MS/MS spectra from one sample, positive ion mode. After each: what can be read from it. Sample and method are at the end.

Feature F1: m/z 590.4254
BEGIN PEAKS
mass=57.069, height=4 <C4H9+>
mass=71.085, height=20 <C5H11+>
mass=85.101, height=18 <C6H13+>
mass=87.043, height=11 <C4H7O2+>
mass=89.059, height=86
mass=107.070, height=10 <C4H11O3+>
mass=121.064, height=24 <C8H9O+>
mass=130.086, height=6
mass=131.070, height=4 <C6H11O3+>
mass=133.085, height=100
mass=147.080, height=14 <C10H11O+>
mass=149.096, height=7 <C10H13O+>
mass=163.111, height=4 <C11H15O+>
mass=165.090, height=31 <C10H13O2+>
mass=177.111, height=25
mass=191.106, height=5 <C12H15O2+>
mass=193.122, height=3
mass=209.116, height=13 <C12H17O3+>
mass=247.205, height=56 <C17H27O+>
mass=273.220, height=6 <C19H29O+>
mass=291.231, height=85 <C19H31O2+>
mass=335.256, height=5
END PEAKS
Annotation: Composition C31H60NO9+; not identified further. It comes off at 600 s.

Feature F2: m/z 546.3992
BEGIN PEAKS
mass=57.069, height=4
mass=71.085, height=20 <C5H11+>
mass=85.101, height=18 <C6H13+>
mass=87.043, height=10 <C4H7O2+>
mass=89.059, height=88
mass=107.069, height=10 <C4H11O3+>
mass=121.064, height=31 <C8H9O+>
mass=130.086, height=6
mass=131.070, height=3
mass=133.085, height=100
mass=134.088, height=5
mass=147.080, height=13 <C10H11O+>
mass=149.095, height=4 <C10H13O+>
mass=163.111, height=4
mass=165.090, height=45 <C10H13O2+>
mass=166.094, height=5
mass=177.111, height=24
mass=191.106, height=4 <C12H15O2+>
mass=209.116, height=19 <C12H17O3+>
mass=247.204, height=53 <C17H27O+>
mass=248.208, height=9
mass=273.220, height=5 <C19H29O+>
mass=291.231, height=68 <C19H31O2+>
mass=292.234, height=14
mass=315.178, height=4
mass=335.256, height=4
mass=403.231, height=7 <C20H35O8+ (loss of C9H21N)>
END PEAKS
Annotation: Composition C29H56NO8+; not identified further. Likely class: Benzene and substituted derivatives. It comes off at 601 s.

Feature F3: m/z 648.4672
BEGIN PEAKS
mass=57.069, height=14 <C4H9+>
mass=87.043, height=28 <C4H7O2+>
mass=89.059, height=21
mass=121.064, height=13 <C8H9O+>
mass=129.090, height=3
mass=131.070, height=13 <C6H11O3+>
mass=133.085, height=24
mass=147.080, height=18 <C10H11O+>
mass=149.095, height=9 <C10H13O+>
mass=161.096, height=3
mass=163.111, height=5 <C11H15O+>
mass=165.090, height=17 <C10H13O2+>
mass=167.106, height=3
mass=175.096, height=6 <C8H15O4+>
mass=177.112, height=4
mass=191.106, height=7 <C12H15O2+>
mass=193.121, height=5 <C12H17O2+>
mass=209.116, height=7 <C12H17O3+>
mass=211.132, height=5 <C12H19O3+>
mass=231.173, height=3
mass=233.189, height=72 <C16H25O+>
mass=234.192, height=4
mass=247.205, height=6 <C17H27O+>
mass=259.205, height=11 <C18H27O+>
mass=275.200, height=3
mass=275.236, height=7 <C19H31O+>
mass=277.215, height=100 <C18H29O2+>
mass=278.219, height=5
mass=303.232, height=3
mass=321.241, height=8 <C20H33O3+>
END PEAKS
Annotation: Likely formula C34H62O10 ([M+NH4]+, ion C34H66NO10+). It comes off at 601 s.
Structure candidates for C34H62O10 [M+NH4]+, most likely first: CCOCCOCCOCCOCCOCCOCCOCCOCCOCCOc1ccc(C(C)(C)CC(C)(C)C)cc1 (in silico) (0.19); something else (0.81)

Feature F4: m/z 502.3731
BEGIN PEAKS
mass=57.070, height=4
mass=71.085, height=24 <C5H11+>
mass=85.101, height=21 <C6H13+>
mass=87.044, height=7 <C4H7O2+>
mass=89.059, height=89
mass=107.070, height=11 <C4H11O3+>
mass=121.064, height=44 <C8H9O+>
mass=130.086, height=6
mass=133.085, height=100
mass=139.074, height=5 <C8H11O2+>
mass=147.080, height=14 <C10H11O+>
mass=149.096, height=4
mass=163.111, height=4
mass=165.090, height=71 <C10H13O2+>
mass=177.112, height=26
mass=209.116, height=29 <C12H17O3+>
mass=247.205, height=55 <C17H27O+>
mass=271.153, height=8 <C14H23O5+>
mass=291.231, height=79
mass=315.179, height=6 <C16H27O6+ (loss of C11H25NO)>
mass=359.205, height=32 <C18H31O7+ (loss of C9H21N)>
END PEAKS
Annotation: Composition C27H52NO7+; not identified further. It comes off at 602 s.

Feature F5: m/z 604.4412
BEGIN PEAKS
mass=57.069, height=11 <C4H9+>
mass=87.043, height=26 <C4H7O2+>
mass=89.059, height=15
mass=121.065, height=13 <C8H9O+>
mass=131.069, height=10 <C6H11O3+>
mass=133.085, height=14
mass=147.080, height=16 <C10H11O+>
mass=149.096, height=6 <C10H13O+>
mass=161.096, height=3
mass=163.076, height=5
mass=163.112, height=4
mass=165.090, height=14 <C10H13O2+>
mass=167.107, height=5
mass=175.097, height=5
mass=177.126, height=35 <C12H17O+>
mass=191.107, height=5 <C12H15O2+>
mass=193.123, height=5
mass=205.123, height=3
mass=207.101, height=33 <C12H15O3+>
mass=207.138, height=3
mass=209.118, height=5
mass=219.139, height=5
mass=233.189, height=44 <C16H25O+>
mass=235.133, height=4
mass=247.205, height=3
mass=255.160, height=3
mass=259.203, height=8 <C18H27O+>
mass=263.163, height=33 <C16H23O3+>
mass=275.238, height=4
mass=277.215, height=100 <C18H29O2+>
mass=321.244, height=5
END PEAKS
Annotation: Likely formula C32H58O9 ([M+NH4]+, ion C32H62NO9+). It comes off at 603 s.

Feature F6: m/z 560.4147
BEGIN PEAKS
mass=57.069, height=16 <C4H9+>
mass=87.044, height=20 <C4H7O2+>
mass=89.059, height=20
mass=121.064, height=14 <C8H9O+>
mass=131.070, height=14 <C6H11O3+>
mass=133.085, height=27
mass=147.080, height=16 <C10H11O+>
mass=149.096, height=8 <C10H13O+>
mass=161.096, height=7 <C11H13O+>
mass=163.111, height=7 <C11H15O+>
mass=165.090, height=15 <C10H13O2+>
mass=175.096, height=6 <C8H15O4+>
mass=177.111, height=4
mass=191.106, height=8 <C12H15O2+>
mass=193.122, height=3
mass=205.122, height=8 <C13H17O2+>
mass=207.137, height=7 <C13H19O2+>
mass=209.116, height=11 <C12H17O3+>
mass=211.132, height=8 <C12H19O3+>
mass=231.173, height=3
mass=233.189, height=90 <C16H25O+>
mass=247.204, height=4
mass=249.147, height=4
mass=259.204, height=10 <C18H27O+>
mass=269.174, height=10 <C15H25O4+>
mass=273.220, height=6 <C19H29O+>
mass=275.236, height=8 <C19H31O+>
mass=277.215, height=100 <C18H29O2+>
mass=303.231, height=4
mass=317.246, height=3
mass=321.241, height=15
mass=355.210, height=6
END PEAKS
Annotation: Likely formula C30H54O8 ([M+NH4]+, ion C30H58NO8+). It comes off at 606 s.

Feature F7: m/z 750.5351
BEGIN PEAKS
mass=57.069, height=15 <C4H9+>
mass=87.043, height=31 <C4H7O2+>
mass=89.059, height=21 <C4H9O2+>
mass=117.090, height=3
mass=121.064, height=14 <C8H9O+>
mass=131.070, height=12 <C6H11O3+>
mass=133.085, height=21 <C6H13O3+>
mass=147.080, height=17 <C10H11O+>
mass=149.095, height=10 <C10H13O+>
mass=163.111, height=5 <C11H15O+>
mass=165.090, height=16 <C10H13O2+>
mass=167.106, height=3
mass=175.096, height=7 <C8H15O4+>
mass=177.111, height=4 <C8H17O4+>
mass=191.106, height=5 <C12H15O2+>
mass=193.121, height=6 <C12H17O2+>
mass=209.116, height=6 <C12H17O3+>
mass=211.133, height=3
mass=231.173, height=3
mass=233.189, height=73 <C16H25O+>
mass=247.204, height=6 <C17H27O+>
mass=259.204, height=10 <C18H27O+>
mass=275.200, height=3
mass=275.235, height=4 <C19H31O+>
mass=277.215, height=100 <C18H29O2+>
mass=278.218, height=3
mass=303.231, height=4
mass=321.240, height=4 <C20H33O3+>
mass=357.146, height=5
END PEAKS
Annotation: Likely formula C39H72O12 ([M+NH4]+, ion C39H76NO12+). It comes off at 610 s.

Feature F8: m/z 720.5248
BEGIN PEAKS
mass=57.069, height=11 <C4H9+>
mass=87.044, height=22 <C4H7O2+>
mass=89.059, height=15
mass=121.064, height=10 <C8H9O+>
mass=131.069, height=12 <C6H11O3+>
mass=133.085, height=17
mass=147.080, height=15 <C10H11O+>
mass=149.096, height=7 <C10H13O+>
mass=161.096, height=5 <C11H13O+>
mass=163.111, height=4 <C11H15O+>
mass=165.090, height=13 <C10H13O2+>
mass=167.106, height=4
mass=175.096, height=6 <C8H15O4+>
mass=191.106, height=5 <C12H15O2+>
mass=193.121, height=5 <C12H17O2+>
mass=205.122, height=3
mass=207.137, height=3
mass=209.116, height=4
mass=233.189, height=47 <C16H25O+>
mass=247.205, height=4
mass=255.157, height=3
mass=259.205, height=9 <C18H27O+>
mass=273.220, height=3
mass=275.199, height=3
mass=275.236, height=5 <C19H31O+>
mass=277.215, height=100 <C18H29O2+>
mass=371.161, height=21
mass=372.164, height=7
END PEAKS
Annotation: Likely formula C38H70O11 ([M+NH4]+, ion C38H74NO11+). It comes off at 624 s.

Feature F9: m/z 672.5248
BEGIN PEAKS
mass=57.069, height=7 <C4H9+>
mass=59.049, height=100 <C3H7O+>
mass=87.043, height=3
mass=89.059, height=6 <C4H9O2+>
mass=97.100, height=3
mass=101.096, height=5 <C6H13O+>
mass=115.111, height=39 <C7H15O+>
mass=117.090, height=36 <C6H13O2+>
mass=133.085, height=4
mass=173.153, height=64 <C10H21O2+>
mass=175.132, height=4 <C9H19O3+>
END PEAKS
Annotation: Likely formula C34H70O11 ([M+NH4]+, ion C34H74NO11+). It comes off at 624 s.
Structure candidates for C34H70O11 [M+NH4]+, most likely first: CCCCOC(C)COC(C)COC(C)COC(C)COC(C)COC(C)COC(C)COC(C)COC(C)COC(C)CO (0.20); CCCCOCC(C)OCC(C)OCC(C)OCC(C)OCC(C)OCC(C)OCC(C)OCC(C)OCC(C)OCC(C)O (in silico) (0.18); something else (0.62)

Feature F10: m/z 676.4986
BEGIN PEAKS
mass=57.069, height=16 <C4H9+>
mass=75.066, height=15
mass=87.044, height=28 <C4H7O2+>
mass=89.059, height=24
mass=121.064, height=10 <C8H9O+>
mass=131.070, height=22 <C6H11O3+>
mass=133.085, height=30
mass=147.080, height=13 <C10H11O+>
mass=149.096, height=9 <C10H13O+>
mass=161.096, height=7 <C11H13O+>
mass=163.111, height=9 <C11H15O+>
mass=165.091, height=10 <C10H13O2+>
mass=175.096, height=10 <C8H15O4+>
mass=186.150, height=4
mass=191.106, height=7 <C12H15O2+>
mass=207.137, height=11 <C13H19O2+>
mass=209.118, height=6
mass=211.132, height=8 <C12H19O3+>
mass=231.172, height=5
mass=233.189, height=94 <C16H25O+>
mass=247.204, height=6 <C17H27O+>
mass=249.149, height=7
mass=259.206, height=8
mass=269.174, height=13 <C15H25O4+>
mass=273.221, height=7 <C19H29O+>
mass=275.201, height=5
mass=275.237, height=6
mass=277.215, height=100 <C18H29O2+>
mass=303.233, height=6
mass=306.277, height=23 <C20H36NO+>
mass=309.281, height=4
mass=321.243, height=11 <C23H31N+•>
mass=338.727, height=6
mass=422.052, height=4
mass=432.359, height=4
mass=657.848, height=3
END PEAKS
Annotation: Composition C36H70NO10+; not identified further. It comes off at 625 s.

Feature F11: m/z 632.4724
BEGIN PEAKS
mass=57.070, height=7 <C4H9+>
mass=87.044, height=14 <C4H7O2+>
mass=89.059, height=21
mass=121.064, height=5 <C8H9O+>
mass=131.070, height=5 <C6H11O3+>
mass=133.085, height=14
mass=147.080, height=8 <C10H11O+>
mass=149.096, height=8 <C10H13O+>
mass=161.096, height=12 <C11H13O+>
mass=163.111, height=8 <C11H15O+>
mass=165.091, height=11 <C10H13O2+>
mass=167.106, height=4 <C10H15O2+>
mass=177.112, height=7
mass=177.127, height=5 <C12H17O+>
mass=187.111, height=3
mass=205.122, height=17 <C13H17O2+>
mass=207.138, height=6 <C13H19O2+>
mass=225.148, height=17 <C13H21O3+>
mass=233.189, height=23 <C16H25O+>
mass=273.220, height=7 <C19H29O+>
mass=277.215, height=100 <C18H29O2+>
mass=293.175, height=4
mass=311.184, height=7 <C17H27O5+>
mass=317.247, height=6
END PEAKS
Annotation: Likely formula C34H62O9 ([M+NH4]+, ion C34H66NO9+). It comes off at 630 s.

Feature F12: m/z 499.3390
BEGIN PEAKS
mass=57.070, height=3
mass=73.064, height=4
mass=89.059, height=100 <C4H9O2+>
mass=101.096, height=9 <C6H13O+>
mass=107.070, height=10 <C4H11O3+>
mass=130.086, height=7
mass=145.122, height=66 <C8H17O2+>
mass=187.036, height=10 <C4H12O6P+>
mass=243.099, height=25 <C8H20O6P+>
mass=419.275, height=7
END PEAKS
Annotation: Likely formula C24H51O8P ([M+H]+, ion C24H52O8P+). It comes off at 631 s.

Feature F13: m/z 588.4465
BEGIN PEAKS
mass=57.069, height=16 <C4H9+>
mass=59.049, height=5 <C3H7O+>
mass=87.043, height=51 <C4H7O2+>
mass=89.059, height=26
mass=101.059, height=5 <C5H9O2+>
mass=117.091, height=4 <C6H13O2+>
mass=119.049, height=5 <C8H7O+>
mass=121.064, height=17 <C8H9O+>
mass=133.085, height=60
mass=135.079, height=4
mass=137.096, height=4 <C9H13O+>
mass=147.080, height=12 <C10H11O+>
mass=149.096, height=7 <C10H13O+>
mass=161.095, height=42 <C11H13O+>
mass=163.111, height=17 <C11H15O+>
mass=165.091, height=8 <C10H13O2+>
mass=177.127, height=5 <C12H17O+>
mass=181.122, height=53 <C11H17O2+>
mass=187.112, height=4 <C13H15O+>
mass=189.128, height=4
mass=205.122, height=16 <C13H17O2+>
mass=207.137, height=8 <C13H19O2+>
mass=209.116, height=10 <C12H17O3+>
mass=231.175, height=4
mass=233.189, height=100 <C16H25O+>
mass=247.205, height=4
mass=249.147, height=26 <C15H21O3+>
mass=267.157, height=8 <C15H23O4+>
mass=273.220, height=12 <C19H29O+>
mass=277.215, height=63 <C18H29O2+>
mass=321.241, height=15 <C20H33O3+>
END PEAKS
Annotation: Likely formula C32H58O8 ([M+NH4]+, ion C32H62NO8+). It comes off at 632 s.
Structure candidates for C32H58O8 [M+NH4]+, most likely first: CCCCOCCOCCOCCOCCOCCOCCOCCOc1ccc(C(C)(C)CC(C)(C)C)cc1 (in silico) (0.06); CCCCCCCCc1ccc(OCCOCCOCCOCCOCCOCCOCCOCCCC)cc1 (0.04); CCCCCCCCCCCCc1ccc(OCCOCCOCCOCCOCCOCCOCCO)cc1 (0.04); something else (0.86)

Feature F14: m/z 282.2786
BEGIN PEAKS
mass=69.069, height=8 <C5H9+>
mass=71.085, height=5 <C5H11+>
mass=81.069, height=8 <C6H9+>
mass=83.085, height=16 <C6H11+ (loss of C12H25NO)>
mass=85.101, height=4 <C6H13+ (loss of C12H23NO)>
mass=95.085, height=12 <C7H11+ (loss of C11H25NO)>
mass=97.064, height=6 <C6H9O+ (loss of C12H27N)>
mass=97.101, height=23 <C7H13+ (loss of C11H23NO)>
mass=100.075, height=10 <C5H10NO+ (loss of C13H26)>
mass=107.085, height=4 <C8H11+ (loss of C10H25NO)>
mass=109.101, height=11 <C8H13+ (loss of C10H23NO)>
mass=111.080, height=7 <C7H11O+ (loss of C11H25N)>
mass=111.116, height=15 <C8H15+ (loss of C10H21NO)>
mass=114.091, height=16 <C6H12NO+ (loss of C12H24)>
mass=121.101, height=10 <C9H13+ (loss of C9H23NO)>
mass=123.116, height=6 <C9H15+ (loss of C9H21NO)>
mass=125.096, height=7 <C8H13O+ (loss of C10H23N)>
mass=125.132, height=5 <C9H17+ (loss of C9H19NO)>
mass=128.106, height=12 <C7H14NO+ (loss of C11H22)>
mass=135.116, height=14 <C10H15+ (loss of C8H21NO)>
mass=137.132, height=4 <C10H17+ (loss of C8H19NO)>
mass=139.111, height=6 <C9H15O+ (loss of C9H21N)>
mass=142.122, height=8 <C8H16NO+ (loss of C10H20)>
mass=149.132, height=14 <C11H17+ (loss of C7H19NO)>
mass=153.127, height=5 <C10H17O+ (loss of C8H19N)>
mass=156.138, height=7 <C9H18NO+ (loss of C9H18)>
mass=163.148, height=10
mass=170.153, height=5 <C10H20NO+ (loss of C8H16)>
mass=177.163, height=7
mass=191.179, height=5
mass=198.185, height=4 <C12H24NO+ (loss of C6H12)>
mass=247.241, height=41 <C18H31+ (loss of H2O + NH3)>
mass=248.245, height=7
mass=265.252, height=34 <C18H33O+ (loss of NH3)>
mass=266.255, height=5
mass=282.278, height=100 <precursor>
END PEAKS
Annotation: Composition C18H36NO+; not identified further. Likely class: Fatty Acyls. May be an in-source fragment. It comes off at 638 s.

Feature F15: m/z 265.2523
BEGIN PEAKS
mass=57.070, height=1 <C4H9+>
mass=67.054, height=1 <C5H7+ (loss of C13H26O)>
mass=69.069, height=4 <C5H9+ (loss of C13H24O)>
mass=71.085, height=1 <C5H11+ (loss of C13H22O)>
mass=81.069, height=6 <C6H9+ (loss of C12H24O)>
mass=83.085, height=9 <C6H11+ (loss of C12H22O)>
mass=85.064, height=1 <C5H9O+ (loss of C13H24)>
mass=85.101, height=1 <C6H13+ (loss of C12H20O)>
mass=93.070, height=1 <C7H9+ (loss of C11H24O)>
mass=95.085, height=8 <C7H11+ (loss of C11H22O)>
mass=97.064, height=2 <C6H9O+ (loss of C12H24)>
mass=97.101, height=11 <C7H13+ (loss of C11H20O)>
mass=99.080, height=1 <C6H11O+ (loss of C12H22)>
mass=107.085, height=2 <C8H11+ (loss of C10H22O)>
mass=109.100, height=7 <C8H13+ (loss of C10H20O)>
mass=111.080, height=4 <C7H11O+ (loss of C11H22)>
mass=111.116, height=6 <C8H15+ (loss of C10H18O)>
mass=113.096, height=1 <C7H13O+ (loss of C11H20)>
mass=121.101, height=5 <C9H13+ (loss of C9H20O)>
mass=123.116, height=4 <C9H15+ (loss of C9H18O)>
mass=125.095, height=2 <C8H13O+ (loss of C10H20)>
mass=125.132, height=1 <C9H17+ (loss of C9H16O)>
mass=127.111, height=1 <C8H15O+ (loss of C10H18)>
mass=135.116, height=7 <C10H15+ (loss of C8H18O)>
mass=137.132, height=3 <C10H17+ (loss of C8H16O)>
mass=139.111, height=2 <C9H15O+ (loss of C9H18)>
mass=141.127, height=1 <C9H17O+ (loss of C9H16)>
mass=149.132, height=5 <C11H17+ (loss of C7H16O)>
mass=151.147, height=3 <C11H19+ (loss of C7H14O)>
mass=153.127, height=1 <C10H17O+ (loss of C8H16)>
mass=163.148, height=3 <C12H19+ (loss of C6H14O)>
mass=165.163, height=2 <C12H21+ (loss of C6H12O)>
mass=177.163, height=2 <C13H21+ (loss of C5H12O)>
mass=191.179, height=2 <C14H23+ (loss of C4H10O)>
mass=247.241, height=20 <C18H31+ (loss of H2O)>
mass=265.252, height=100 <precursor>
END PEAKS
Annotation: Composition C18H33O+; not identified further. May be an in-source fragment of F14. It comes off at 640 s.

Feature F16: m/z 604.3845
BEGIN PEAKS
mass=87.043, height=24 <C4H7O2+>
mass=121.064, height=7 <C8H9O+>
mass=163.075, height=16 <C10H11O2+>
mass=177.127, height=100 <C12H17O+>
mass=207.101, height=88 <C12H15O3+>
mass=219.137, height=12 <C14H19O2+>
mass=263.163, height=99 <C16H23O3+>
mass=441.319, height=4 <C25H45O6+ (loss of C9H9NO2)>
END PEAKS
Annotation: Cc1cc(CCC(=O)OCCOCCOCCOC(=O)CCc2cc(C)c(O)c(C(C)(C)C)c2)cc(C(C)(C)C)c1O or a close isomer (C34H50O8, [M+NH4]+). It comes off at 641 s.
Structure candidates for C34H50O8 [M+NH4]+, most likely first: Cc1cc(CCC(=O)OCCOCCOCCOC(=O)CCc2cc(C)c(O)c(C(C)(C)C)c2)cc(C(C)(C)C)c1O (0.42); something else (0.58)

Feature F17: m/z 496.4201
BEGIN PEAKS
mass=89.059, height=82
mass=107.070, height=10 <C4H11O3+>
mass=130.086, height=6
mass=133.085, height=100
mass=151.096, height=5 <C6H15O4+>
mass=177.111, height=30
mass=195.122, height=7 <C8H19O5+>
mass=239.148, height=10 <C10H23O6+>
mass=283.174, height=44 <C12H27O7+>
END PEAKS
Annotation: Likely formula C26H54O7 ([M+NH4]+, ion C26H58NO7+). It comes off at 644 s.
Structure candidates for C26H54O7 [M+NH4]+, most likely first: 3,6,9,12,15,18-Hexaoxadotriacontan-1-ol, CCCCCCCCCCCCCCOCCOCCOCCOCCOCCOCCO (0.30); CCCCCCCCCCCCC(C)OCCOCCOCCOCCOCCOCCO (in silico) (0.07); something else (0.63)

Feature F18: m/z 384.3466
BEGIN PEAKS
mass=55.892, height=3
mass=78.912, height=3
mass=81.069, height=8 <C6H9+>
mass=81.903, height=3
mass=83.084, height=7 <C6H11+>
mass=95.085, height=9 <C7H11+>
mass=97.100, height=6 <C7H13+>
mass=100.075, height=8 <C5H10NO+>
mass=109.100, height=7 <C8H13+>
mass=161.930, height=4
mass=163.147, height=9 <C12H19+>
mass=167.143, height=4
mass=177.164, height=3
mass=180.173, height=9 <C12H22N+>
mass=181.157, height=9 <C12H21O+>
mass=198.148, height=4 <C11H20NO2+ (loss of C12H26O)>
mass=198.184, height=11 <C12H24NO+ (loss of C11H22O2)>
mass=226.179, height=100 <C13H24NO2+ (loss of C10H22O)>
mass=245.173, height=11
mass=249.946, height=4
mass=259.093, height=4
mass=260.891, height=4
mass=291.344, height=3
mass=303.303, height=17 <C22H39+ (loss of CH7NO3)>
mass=321.313, height=15 <C22H41O+ (loss of CH5NO2)>
mass=338.341, height=31 <C22H44NO+ (loss of CH2O2)>
mass=368.138, height=4
mass=368.887, height=4
mass=373.331, height=4
END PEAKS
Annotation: Likely formula C23H45NO3 ([M+H]+, ion C23H46NO3+). It comes off at 656 s.
Structure candidates for C23H45NO3 [M+H]+, most likely first: 23-amino-23-oxotricosanoic acid, NC(=O)CCCCCCCCCCCCCCCCCCCCCC(=O)O (0.21); 12-(undecanoylamino)dodecanoic acid, CCCCCCCCCCC(=O)NCCCCCCCCCCCC(=O)O (0.05); CCCCCCCCCCNC(=O)CCCCCCCCCCCC(=O)O (in silico) (0.03); something else (0.71)

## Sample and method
Acquired on: LTQ Orbitrap Elite
Method: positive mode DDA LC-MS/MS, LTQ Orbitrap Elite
Run type: blank
Title: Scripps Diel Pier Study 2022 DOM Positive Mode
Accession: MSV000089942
